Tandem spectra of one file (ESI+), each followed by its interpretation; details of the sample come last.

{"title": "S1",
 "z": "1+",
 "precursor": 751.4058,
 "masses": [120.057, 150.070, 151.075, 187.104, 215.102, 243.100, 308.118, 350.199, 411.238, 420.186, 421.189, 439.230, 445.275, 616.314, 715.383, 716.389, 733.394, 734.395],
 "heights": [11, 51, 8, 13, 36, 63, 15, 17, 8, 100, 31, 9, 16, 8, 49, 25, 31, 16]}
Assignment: Level 4: C45H52F2N4O4 | [M+H]+. Retention 1.2 min.
Fragment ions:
- 150.070 C9H9FN+
- 187.104 C9H13F2N2+
- 215.102 C9H15N2O4+
- 715.383 C45H49F2N4O2+ (2 H2O lost)
- 733.394 C45H51F2N4O3+ (H2O lost)

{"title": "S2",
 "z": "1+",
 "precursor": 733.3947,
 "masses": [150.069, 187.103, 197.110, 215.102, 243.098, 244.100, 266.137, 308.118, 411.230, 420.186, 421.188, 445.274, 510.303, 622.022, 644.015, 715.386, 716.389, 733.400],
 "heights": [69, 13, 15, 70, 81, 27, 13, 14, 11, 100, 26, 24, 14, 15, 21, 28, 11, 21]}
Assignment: Level 4: C42H52F3N4O4+. Retention 1.2 min.
Fragment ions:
- 187.103 C9H13F2N2+
- 197.110 C7H15F2N2O2+
- 715.386 C42H50F3N4O3+ (H2O lost)
- 733.400 C42H52F3N4O4+ precursor

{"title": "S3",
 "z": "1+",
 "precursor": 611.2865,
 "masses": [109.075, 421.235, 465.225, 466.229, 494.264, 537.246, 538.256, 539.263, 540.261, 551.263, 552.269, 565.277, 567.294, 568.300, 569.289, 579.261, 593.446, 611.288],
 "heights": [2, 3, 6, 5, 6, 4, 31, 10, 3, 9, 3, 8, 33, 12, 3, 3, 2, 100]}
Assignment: C35H39N4O6+; most likely C35H38N4O6 as [M+H]+. No structure assigned. Likely class: Tetrapyrroles and derivatives. Retention 5.3 min.
Fragment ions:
- 109.075 C6H9N2+
- 466.229 C33H28N3+
- 537.246 C32H33N4O4+ (C3H6O2 lost)
- 538.256 C34H36NO5+ (CH3N3O lost)
- 539.263 C32H35N4O4+ (C3H4O2 lost)
- 551.263 C33H35N4O4+ (C2H4O2 lost)
- 565.277 C34H37N4O4+ (CH2O2 lost)
- 567.294 C34H39N4O4+ (CO2 lost)
- 579.261 C34H35N4O5+ (CH4O lost)
- 611.288 C35H39N4O6+ precursor

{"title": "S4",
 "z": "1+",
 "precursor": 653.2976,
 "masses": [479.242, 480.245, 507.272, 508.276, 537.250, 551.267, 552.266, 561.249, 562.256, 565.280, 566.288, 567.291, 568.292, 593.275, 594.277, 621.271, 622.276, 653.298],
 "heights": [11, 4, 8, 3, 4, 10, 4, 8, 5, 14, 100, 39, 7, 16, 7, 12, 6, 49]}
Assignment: C37H41N4O7+; most likely C37H40N4O7 as [M+H]+. No structure assigned. Likely class: Tetrapyrroles and derivatives. Retention 7.7 min.
Fragment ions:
- 551.267 C33H35N4O4+
- 561.249 C34H33N4O4+ (C3H8O3 lost)
- 565.280 C34H37N4O4+ (C3H4O3 lost)
- 593.275 C35H37N4O5+ (C2H4O2 lost)
- 621.271 C36H37N4O6+ (CH4O lost)
- 653.298 C37H41N4O7+ precursor
Structure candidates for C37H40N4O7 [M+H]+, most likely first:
- C=Cc1c(C)c2cc3nc(c4c5nc(cc6[nH]c(cc1[nH]2)c(C)c6CC)C(C)=C5C(=O)OC4(OC)C(=O)OC)C(CCC(=O)OC)C3C, p=0.15
- C=Cc1c(C)c2cc3nc(c(C(=O)C(=O)OC)c4nc(cc5[nH]c(cc1[nH]2)c(C)c5CC)C(C)=C4C(=O)OC)C(CCC(=O)OC)C3C (in silico), p=0.05
- something else, p=0.80

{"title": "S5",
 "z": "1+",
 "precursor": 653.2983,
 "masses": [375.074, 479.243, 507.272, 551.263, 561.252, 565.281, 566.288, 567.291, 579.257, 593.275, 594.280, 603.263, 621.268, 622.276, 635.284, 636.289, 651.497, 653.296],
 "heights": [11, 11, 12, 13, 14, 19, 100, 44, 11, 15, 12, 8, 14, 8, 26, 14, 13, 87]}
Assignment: C37H41N4O7+; most likely C37H40N4O7 as [M+H]+. No structure assigned. Likely class: Tetrapyrroles and derivatives. Retention 7.7 min.
Fragment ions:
- 551.263 C33H35N4O4+
- 561.252 C34H33N4O4+ (C3H8O3 lost)
- 565.281 C34H37N4O4+ (C3H4O3 lost)
- 579.257 C34H35N4O5+ (C3H6O2 lost)
- 593.275 C35H37N4O5+ (C2H4O2 lost)
- 603.263 C36H35N4O5+ (CH6O2 lost)
- 621.268 C36H37N4O6+ (CH4O lost)
- 635.284 C37H39N4O6+ (H2O lost)
- 653.296 C37H41N4O7+ precursor
Structure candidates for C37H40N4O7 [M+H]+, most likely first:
- C=Cc1c(C)c2cc3nc(c4c5nc(cc6[nH]c(cc1[nH]2)c(C)c6CC)C(C)=C5C(=O)OC4(OC)C(=O)OC)C(CCC(=O)OC)C3C, p=0.15
- C=Cc1c(C)c2cc3nc(c(C(=O)C(=O)OC)c4nc(cc5[nH]c(cc1[nH]2)c(C)c5CC)C(C)=C4C(=O)OC)C(CCC(=O)OC)C3C (in silico), p=0.05
- something else, p=0.80

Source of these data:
Organism or sample type: Rivulariaceae (cyanobacteria)
Instrument: maXis
This injection: method: C18 reversed phase LC-MS/MS, maXis Q-TOF, ESI; extract: crude extract
Study: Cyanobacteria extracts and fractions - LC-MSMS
